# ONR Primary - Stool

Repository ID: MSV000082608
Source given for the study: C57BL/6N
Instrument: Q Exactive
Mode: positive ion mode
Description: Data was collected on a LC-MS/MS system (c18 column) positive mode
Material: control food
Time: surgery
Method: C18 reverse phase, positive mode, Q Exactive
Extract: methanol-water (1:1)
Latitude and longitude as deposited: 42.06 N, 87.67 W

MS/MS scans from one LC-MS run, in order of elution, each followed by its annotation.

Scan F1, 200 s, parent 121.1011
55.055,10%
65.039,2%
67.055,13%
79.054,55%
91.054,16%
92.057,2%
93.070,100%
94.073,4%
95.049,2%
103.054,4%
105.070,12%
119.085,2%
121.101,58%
The ion is C9H13+. Confidence 1.00.
Assigned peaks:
  121.101 precursor
  105.070 C8H9+
  93.070 C7H9+
  91.054 C7H7+
  79.054 C6H7+
  67.055 C5H7+
  55.055 C4H7+

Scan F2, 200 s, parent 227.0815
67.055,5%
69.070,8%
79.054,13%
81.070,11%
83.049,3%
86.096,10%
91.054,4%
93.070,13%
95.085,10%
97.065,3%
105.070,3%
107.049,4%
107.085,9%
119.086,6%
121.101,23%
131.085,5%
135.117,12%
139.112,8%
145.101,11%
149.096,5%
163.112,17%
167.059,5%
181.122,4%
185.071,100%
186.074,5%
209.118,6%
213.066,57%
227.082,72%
Ion C13H11N2O2+, likely [M+H]+ of C13H10N2O2; structure open. Confidence 0.97.
Assigned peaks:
  227.082 precursor
  213.066 C12H9N2O2+
  185.071 C11H9N2O+
  131.085 C10H11+
  107.049 C7H7O+
  79.054 C6H7+
  67.055 C5H7+
Possible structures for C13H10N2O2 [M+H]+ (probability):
  methyl 9H-pyrido[3,4-b]indole-3-carboxylate, COC(=O)c1cc2c(cn1)[nH]c1ccccc12: 42%
  COC(=O)c1nccc2c1[nH]c1ccccc12: 16%
  methyl 1H-benzo[f]benzimidazole-2-carboxylate, COC(=O)c1nc2cc3ccccc3cc2[nH]1: 4%
  not listed: 38%

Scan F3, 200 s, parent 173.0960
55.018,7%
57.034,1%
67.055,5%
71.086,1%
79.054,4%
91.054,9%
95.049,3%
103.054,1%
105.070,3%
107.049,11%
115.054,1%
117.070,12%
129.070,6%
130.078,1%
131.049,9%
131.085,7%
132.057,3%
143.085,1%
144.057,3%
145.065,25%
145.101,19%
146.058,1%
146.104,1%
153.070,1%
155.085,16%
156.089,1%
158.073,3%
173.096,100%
The ion is C12H13O+. Confidence 1.00.
Assigned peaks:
  173.096 precursor
  158.073 C11H10O+•
  155.085 C12H11+
  145.101 C11H13+
  145.065 C10H9O+
  144.057 C10H8O+•
  143.085 C11H11+
  132.057 C9H8O+•
  131.085 C10H11+
  131.049 C9H7O+
  129.070 C10H9+
  117.070 C9H9+
  115.054 C9H7+
  107.049 C7H7O+
  105.070 C8H9+
  103.054 C8H7+
  95.049 C6H7O+
  91.054 C7H7+
  79.054 C6H7+
  67.055 C5H7+
  55.018 C3H3O+

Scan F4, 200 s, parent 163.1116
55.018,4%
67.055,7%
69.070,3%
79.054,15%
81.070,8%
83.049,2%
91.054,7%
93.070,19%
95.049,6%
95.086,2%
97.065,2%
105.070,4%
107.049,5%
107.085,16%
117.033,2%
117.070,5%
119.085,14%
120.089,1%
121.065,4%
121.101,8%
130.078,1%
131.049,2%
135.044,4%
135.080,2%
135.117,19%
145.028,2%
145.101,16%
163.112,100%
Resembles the [M+H-2H2O]+ spectrum of Dihydrojasmonic Acid (CCCCCC1C(=O)CCC1CC(=O)O, m/z 177.1274); the precursor differs by -CH2. (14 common, 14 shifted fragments) Ion formula C11H15O+. The scaffold is a hypothesis.
Assigned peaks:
  163.112 precursor
  145.101 C11H13+
  135.117 C10H15+
  135.080 C9H11O+
  121.101 C9H13+
  121.065 C8H9O+
  119.085 C9H11+
  117.070 C9H9+
  107.085 C8H11+
  107.049 C7H7O+
  105.070 C8H9+
  97.065 C6H9O+
  95.086 C7H11+
  95.049 C6H7O+
  93.070 C7H9+
  91.054 C7H7+
  83.049 C5H7O+
  81.070 C6H9+
  79.054 C6H7+
  69.070 C5H9+
  67.055 C5H7+
  55.018 C3H3O+

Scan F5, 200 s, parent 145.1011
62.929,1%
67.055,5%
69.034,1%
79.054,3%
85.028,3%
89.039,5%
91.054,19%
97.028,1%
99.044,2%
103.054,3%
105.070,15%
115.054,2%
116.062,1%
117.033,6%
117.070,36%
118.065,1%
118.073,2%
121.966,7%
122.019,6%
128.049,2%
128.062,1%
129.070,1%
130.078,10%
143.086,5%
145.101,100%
The ion is C11H13+. Confidence 1.00.
Assigned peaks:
  145.101 precursor
  130.078 C10H10+•
  117.070 C9H9+
  115.054 C9H7+
  105.070 C8H9+
  103.054 C8H7+
  91.054 C7H7+
  89.039 C7H5+
  79.054 C6H7+
  67.055 C5H7+

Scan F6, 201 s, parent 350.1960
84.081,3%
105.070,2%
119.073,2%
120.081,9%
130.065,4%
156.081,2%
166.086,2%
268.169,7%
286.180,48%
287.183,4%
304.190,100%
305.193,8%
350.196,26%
Ion C19H28NO5+, likely [M+H]+ of C19H27NO5; structure open. Class: Carboxylic acids and derivatives. Confidence 0.91.
Assigned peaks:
  350.196 precursor
  304.190 C18H26NO3+
  286.180 C18H24NO2+
  268.169 C18H22NO+
  120.081 C8H10N+

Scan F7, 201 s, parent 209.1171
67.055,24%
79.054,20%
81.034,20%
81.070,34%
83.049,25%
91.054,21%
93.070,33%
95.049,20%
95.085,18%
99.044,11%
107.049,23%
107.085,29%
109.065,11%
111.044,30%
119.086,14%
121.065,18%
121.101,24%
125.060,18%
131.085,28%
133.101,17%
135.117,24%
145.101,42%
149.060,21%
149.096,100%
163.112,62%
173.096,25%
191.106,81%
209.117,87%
The ion is C12H17O3+. Confidence 1.00.
Assigned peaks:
  209.117 precursor
  191.106 C12H15O2+
  173.096 C12H13O+
  163.112 C11H15O+
  149.096 C10H13O+
  149.060 C9H9O2+
  145.101 C11H13+
  135.117 C10H15+
  133.101 C10H13+
  131.085 C10H11+
  125.060 C7H9O2+
  121.101 C9H13+
  121.065 C8H9O+
  119.086 C9H11+
  111.044 C6H7O2+
  109.065 C7H9O+
  107.085 C8H11+
  107.049 C7H7O+
  99.044 C5H7O2+
  95.085 C7H11+
  95.049 C6H7O+
  93.070 C7H9+
  91.054 C7H7+
  83.049 C5H7O+
  81.070 C6H9+
  81.034 C5H5O+
  79.054 C6H7+
  67.055 C5H7+

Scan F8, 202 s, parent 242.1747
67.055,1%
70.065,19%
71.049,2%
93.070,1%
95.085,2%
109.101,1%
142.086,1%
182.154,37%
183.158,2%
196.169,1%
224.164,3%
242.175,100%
Ion C13H24NO3+, likely [M+H]+ of C13H23NO3; structure open. Confidence 0.76.
Assigned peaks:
  242.175 precursor
  224.164 C13H22NO2+
  182.154 C11H20NO+
  95.085 C7H11+
  71.049 C4H7O+
  70.065 C4H8N+

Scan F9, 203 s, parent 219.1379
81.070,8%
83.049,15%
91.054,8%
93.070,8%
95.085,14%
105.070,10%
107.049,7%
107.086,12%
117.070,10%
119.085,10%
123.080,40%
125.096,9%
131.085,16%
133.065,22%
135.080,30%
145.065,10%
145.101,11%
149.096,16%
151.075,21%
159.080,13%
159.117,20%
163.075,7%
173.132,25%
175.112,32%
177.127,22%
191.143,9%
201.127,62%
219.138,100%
The ion is C14H19O2+. Confidence 1.00.
Assigned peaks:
  219.138 precursor
  201.127 C14H17O+
  191.143 C13H19O+
  177.127 C12H17O+
  175.112 C12H15O+
  173.132 C13H17+
  163.075 C10H11O2+
  159.117 C12H15+
  159.080 C11H11O+
  151.075 C9H11O2+
  149.096 C10H13O+
  145.101 C11H13+
  145.065 C10H9O+
  135.080 C9H11O+
  133.065 C9H9O+
  131.085 C10H11+
  125.096 C8H13O+
  123.080 C8H11O+
  119.085 C9H11+
  117.070 C9H9+
  107.086 C8H11+
  107.049 C7H7O+
  105.070 C8H9+
  95.085 C7H11+
  93.070 C7H9+
  91.054 C7H7+
  83.049 C5H7O+
  81.070 C6H9+

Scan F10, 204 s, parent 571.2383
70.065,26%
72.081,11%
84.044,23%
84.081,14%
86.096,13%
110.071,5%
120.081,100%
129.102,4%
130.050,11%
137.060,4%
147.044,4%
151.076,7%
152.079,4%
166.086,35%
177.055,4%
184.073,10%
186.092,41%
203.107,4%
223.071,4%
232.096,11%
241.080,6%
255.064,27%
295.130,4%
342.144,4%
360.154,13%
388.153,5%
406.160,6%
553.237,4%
Ion C28H35N4O9+, likely [M+H]+ of C28H34N4O9; structure open. Class: Carboxylic acids and derivatives. Confidence 0.93.
Assigned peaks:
  406.160 C19H24N3O7+
  360.154 C15H24N2O8+•
  342.144 C18H20N3O4+
  232.096 C13H14NO3+
  223.071 C10H11N2O4+
  203.107 C13H15O2+
  186.092 C12H12NO+
  184.073 C9H12O4+•
  177.055 C10H9O3+
  166.086 C9H12NO2+
  151.076 C9H11O2+
  147.044 C9H7O2+
  137.060 C8H9O2+
  130.050 C5H8NO3+
  129.102 C6H13N2O+
  120.081 C8H10N+
  110.071 C5H8N3+
  86.096 C5H12N+
  84.081 C5H10N+
  84.044 C4H6NO+
  72.081 C4H10N+
  70.065 C4H8N+

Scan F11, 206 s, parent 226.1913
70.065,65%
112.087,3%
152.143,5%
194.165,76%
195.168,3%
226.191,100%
Ion C12H24N3O+, likely [M+H]+ of C12H23N3O; structure open. Confidence 0.94.
Assigned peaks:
  226.191 precursor
  194.165 C11H20N3+
  152.143 C10H18N+
  70.065 C4H8N+

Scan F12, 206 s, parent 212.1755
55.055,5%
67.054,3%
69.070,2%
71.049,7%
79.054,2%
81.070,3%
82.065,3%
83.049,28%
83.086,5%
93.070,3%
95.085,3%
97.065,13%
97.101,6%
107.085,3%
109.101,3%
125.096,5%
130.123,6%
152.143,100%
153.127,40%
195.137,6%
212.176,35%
Best ion formula, uncertain: C11H22N3O+. Confidence 0.70.
Assigned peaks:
  212.176 precursor
  153.127 C10H17O+
  152.143 C10H18N+
  130.123 C7H16NO+
  125.096 C8H13O+
  97.101 C7H13+
  97.065 C6H9O+
  83.086 C6H11+
  83.049 C5H7O+
  71.049 C4H7O+
  55.055 C4H7+

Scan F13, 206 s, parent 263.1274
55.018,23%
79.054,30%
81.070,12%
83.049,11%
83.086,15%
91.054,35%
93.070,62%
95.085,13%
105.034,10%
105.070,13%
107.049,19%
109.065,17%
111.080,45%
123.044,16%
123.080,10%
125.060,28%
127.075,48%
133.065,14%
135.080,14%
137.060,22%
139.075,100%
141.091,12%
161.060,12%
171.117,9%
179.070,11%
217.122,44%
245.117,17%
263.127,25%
The ion is C15H19O4+. Confidence 1.00.
Assigned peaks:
  263.127 precursor
  245.117 C15H17O3+
  217.122 C14H17O2+
  179.070 C10H11O3+
  171.117 C13H15+
  161.060 C10H9O2+
  141.091 C8H13O2+
  139.075 C8H11O2+
  137.060 C8H9O2+
  135.080 C9H11O+
  133.065 C9H9O+
  127.075 C7H11O2+
  125.060 C7H9O2+
  123.080 C8H11O+
  123.044 C7H7O2+
  111.080 C7H11O+
  109.065 C7H9O+
  107.049 C7H7O+
  105.070 C8H9+
  105.034 C7H5O+
  95.085 C7H11+
  93.070 C7H9+
  91.054 C7H7+
  83.086 C6H11+
  83.049 C5H7O+
  81.070 C6H9+
  79.054 C6H7+
  55.018 C3H3O+

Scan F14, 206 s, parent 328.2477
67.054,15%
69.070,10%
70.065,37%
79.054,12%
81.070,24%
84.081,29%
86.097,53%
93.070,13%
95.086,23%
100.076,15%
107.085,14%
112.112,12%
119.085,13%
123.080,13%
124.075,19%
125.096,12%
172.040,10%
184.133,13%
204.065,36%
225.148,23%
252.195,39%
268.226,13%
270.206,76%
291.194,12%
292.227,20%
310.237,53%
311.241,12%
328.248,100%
Ion C18H34NO4+, likely [M+H]+ of C18H33NO4; structure open. Confidence 0.71.
Assigned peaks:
  328.248 precursor
  310.237 C18H32NO3+
  292.227 C18H30NO2+
  270.206 C15H28NO3+
  268.226 C16H30NO2+
  252.195 C15H26NO2+
  225.148 C13H21O3+
  184.133 C10H18NO2+
  125.096 C8H13O+
  124.075 C7H10NO+
  123.080 C8H11O+
  119.085 C9H11+
  112.112 C7H14N+
  107.085 C8H11+
  100.076 C5H10NO+
  95.086 C7H11+
  93.070 C7H9+
  86.097 C5H12N+
  84.081 C5H10N+
  81.070 C6H9+
  79.054 C6H7+
  70.065 C4H8N+
  69.070 C5H9+
  67.054 C5H7+

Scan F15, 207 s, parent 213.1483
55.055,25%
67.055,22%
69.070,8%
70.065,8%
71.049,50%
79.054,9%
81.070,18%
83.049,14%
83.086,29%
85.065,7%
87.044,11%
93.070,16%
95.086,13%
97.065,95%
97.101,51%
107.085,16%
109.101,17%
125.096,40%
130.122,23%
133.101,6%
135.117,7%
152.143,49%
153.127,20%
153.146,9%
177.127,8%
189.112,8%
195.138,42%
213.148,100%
The ion is C12H21O3+. Confidence 1.00.
Assigned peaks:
  213.148 precursor
  195.138 C12H19O2+
  177.127 C12H17O+
  153.127 C10H17O+
  135.117 C10H15+
  133.101 C10H13+
  125.096 C8H13O+
  109.101 C8H13+
  107.085 C8H11+
  97.101 C7H13+
  97.065 C6H9O+
  95.086 C7H11+
  93.070 C7H9+
  87.044 C4H7O2+
  85.065 C5H9O+
  83.086 C6H11+
  83.049 C5H7O+
  81.070 C6H9+
  79.054 C6H7+
  71.049 C4H7O+
  69.070 C5H9+
  67.055 C5H7+
  55.055 C4H7+

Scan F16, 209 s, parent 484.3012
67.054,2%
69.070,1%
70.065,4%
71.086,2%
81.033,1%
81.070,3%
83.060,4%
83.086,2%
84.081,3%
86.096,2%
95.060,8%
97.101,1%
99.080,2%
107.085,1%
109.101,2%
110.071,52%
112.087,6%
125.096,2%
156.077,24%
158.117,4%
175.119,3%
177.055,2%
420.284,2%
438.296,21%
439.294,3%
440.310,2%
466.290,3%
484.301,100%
Ion C24H42N3O7+, likely [M+H]+ of C24H41N3O7; structure open. Class: Carboxylic acids and derivatives. Confidence 0.81.
Assigned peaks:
  484.301 precursor
  466.290 C24H40N3O6+
  440.310 C23H42N3O5+
  438.296 C23H40N3O5+
  158.117 C8H16NO2+
  156.077 C6H10N3O2+
  112.087 C5H10N3+
  110.071 C5H8N3+
  95.060 C5H7N2+
  86.096 C5H12N+
  84.081 C5H10N+
  83.060 C4H7N2+
  81.070 C6H9+
  71.086 C5H11+
  70.065 C4H8N+
  67.054 C5H7+

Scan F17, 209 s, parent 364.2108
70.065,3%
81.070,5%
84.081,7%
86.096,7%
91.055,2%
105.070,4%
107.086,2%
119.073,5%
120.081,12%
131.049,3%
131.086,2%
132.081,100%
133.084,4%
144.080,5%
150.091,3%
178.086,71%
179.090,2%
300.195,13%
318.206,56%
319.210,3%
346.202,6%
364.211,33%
Ion C20H30NO5+, likely [M+H]+ of C20H29NO5; structure open. Confidence 0.76.
Assigned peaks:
  364.211 precursor
  346.202 C20H28NO4+
  318.206 C19H28NO3+
  300.195 C19H26NO2+
  178.086 C10H12NO2+
  144.080 C10H10N+
  132.081 C9H10N+
  120.081 C8H10N+
  86.096 C5H12N+
  84.081 C5H10N+
  81.070 C6H9+

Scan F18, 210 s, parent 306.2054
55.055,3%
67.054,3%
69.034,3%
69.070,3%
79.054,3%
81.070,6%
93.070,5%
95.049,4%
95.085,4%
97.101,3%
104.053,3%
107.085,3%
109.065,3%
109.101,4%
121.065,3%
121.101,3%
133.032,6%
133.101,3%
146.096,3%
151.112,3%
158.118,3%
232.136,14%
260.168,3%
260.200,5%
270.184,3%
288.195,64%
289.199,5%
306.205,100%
The ion is C18H28NO3+. Confidence 0.98.
Assigned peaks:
  306.205 precursor
  288.195 C18H26NO2+
  270.184 C18H24NO+
  260.200 C17H26NO+
  158.118 C8H16NO2+
  151.112 C10H15O+
  146.096 C10H12N+
  133.101 C10H13+
  121.101 C9H13+
  121.065 C8H9O+
  109.101 C8H13+
  109.065 C7H9O+
  107.085 C8H11+
  97.101 C7H13+
  95.085 C7H11+
  95.049 C6H7O+
  93.070 C7H9+
  81.070 C6H9+
  79.054 C6H7+
  69.070 C5H9+
  69.034 C4H5O+
  67.054 C5H7+
  55.055 C4H7+
Possible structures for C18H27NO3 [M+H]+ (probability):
  CCCCCC(O)C=CCNC(Cc1ccccc1)C(=O)O: 6%
  Preubetain E, CN1C(CCCCCC(=O)O)CC(O)C1Cc1ccccc1: 5%
  CC(CCC(=O)O)C1CCC2C3CCC(=O)NC3=CCC12C: 4%
  not listed: 85%

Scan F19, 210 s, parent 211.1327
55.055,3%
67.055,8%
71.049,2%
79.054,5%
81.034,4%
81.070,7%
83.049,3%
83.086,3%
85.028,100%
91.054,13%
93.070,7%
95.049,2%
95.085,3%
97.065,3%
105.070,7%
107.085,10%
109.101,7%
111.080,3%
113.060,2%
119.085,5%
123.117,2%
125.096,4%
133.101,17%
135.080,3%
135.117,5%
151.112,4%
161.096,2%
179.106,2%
The ion is C12H19O3+. Confidence 0.99.
Assigned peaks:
  151.112 C10H15O+
  135.117 C10H15+
  133.101 C10H13+
  125.096 C8H13O+
  119.085 C9H11+
  109.101 C8H13+
  107.085 C8H11+
  105.070 C8H9+
  93.070 C7H9+
  91.054 C7H7+
  85.028 C4H5O2+
  81.070 C6H9+
  81.034 C5H5O+
  79.054 C6H7+
  67.055 C5H7+

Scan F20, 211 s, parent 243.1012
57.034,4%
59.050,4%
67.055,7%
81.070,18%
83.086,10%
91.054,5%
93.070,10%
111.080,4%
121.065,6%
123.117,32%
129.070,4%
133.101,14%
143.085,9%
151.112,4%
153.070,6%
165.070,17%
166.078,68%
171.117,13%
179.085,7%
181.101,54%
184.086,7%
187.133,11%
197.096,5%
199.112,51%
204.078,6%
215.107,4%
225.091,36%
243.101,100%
The ion is C15H15O3+. Class: Benzene and substituted derivatives. Confidence 1.00.
Assigned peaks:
  243.101 precursor
  225.091 C15H13O2+
  215.107 C14H15O2+
  199.112 C14H15O+
  197.096 C14H13O+
  181.101 C14H13+
  179.085 C14H11+
  171.117 C13H15+
  166.078 C13H10+•
  165.070 C13H9+
  153.070 C12H9+
  143.085 C11H11+
  129.070 C10H9+
  121.065 C8H9O+
  111.080 C7H11O+
  93.070 C7H9+
  91.054 C7H7+
  81.070 C6H9+
  67.055 C5H7+
  59.050 C3H7O+
  57.034 C3H5O+

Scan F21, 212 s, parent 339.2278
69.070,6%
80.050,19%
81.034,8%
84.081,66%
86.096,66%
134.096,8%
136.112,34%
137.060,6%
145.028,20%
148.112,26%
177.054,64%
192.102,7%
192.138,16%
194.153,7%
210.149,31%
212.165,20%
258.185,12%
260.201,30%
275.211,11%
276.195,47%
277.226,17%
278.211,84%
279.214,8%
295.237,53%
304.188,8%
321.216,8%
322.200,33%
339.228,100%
Best ion formula, uncertain: C18H31N2O4+. Confidence 0.90.
Assigned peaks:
  339.228 precursor
  322.200 C18H28NO4+
  321.216 C18H29N2O3+
  295.237 C17H31N2O2+
  278.211 C17H28NO2+
  277.226 C17H29N2O+
  276.195 C17H26NO2+
  275.211 C17H27N2O+
  260.201 C17H26NO+
  258.185 C17H24NO+
  212.165 C12H22NO2+
  210.149 C12H20NO2+
  194.153 C12H20NO+
  192.138 C12H18NO+
  192.102 C11H14NO2+
  177.054 C10H9O3+
  148.112 C10H14N+
  145.028 C9H5O2+
  137.060 C8H9O2+
  136.112 C9H14N+
  134.096 C9H12N+
  86.096 C5H12N+
  84.081 C5H10N+
  81.034 C5H5O+
  80.050 C5H6N+
  69.070 C5H9+

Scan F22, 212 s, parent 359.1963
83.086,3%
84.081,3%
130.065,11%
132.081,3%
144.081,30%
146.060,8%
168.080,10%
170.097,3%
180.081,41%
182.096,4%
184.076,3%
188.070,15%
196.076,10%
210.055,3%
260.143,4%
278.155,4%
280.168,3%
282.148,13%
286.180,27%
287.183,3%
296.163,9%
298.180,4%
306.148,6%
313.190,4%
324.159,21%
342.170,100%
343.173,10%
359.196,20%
Ion C20H27N2O4+, likely [M+H]+ of C20H26N2O4; structure open. Confidence 0.88.
Assigned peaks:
  359.196 precursor
  342.170 C20H24NO4+
  324.159 C20H22NO3+
  313.190 C19H25N2O2+
  306.148 C20H20NO2+
  298.180 C19H24NO2+
  286.180 C18H24NO2+
  282.148 C18H20NO2+
  278.155 C19H20NO+
  260.143 C19H18N+
  196.076 C13H10NO+
  188.070 C11H10NO2+
  182.096 C13H12N+
  180.081 C13H10N+
  168.080 C12H10N+
  146.060 C9H8NO+
  144.081 C10H10N+
  130.065 C9H8N+
Possible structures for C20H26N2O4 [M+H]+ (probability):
  O=C(O)CCCCCCCC1NC(C(=O)O)Cc2c1[nH]c1ccccc21 (in silico): 15%
  not listed: 85%
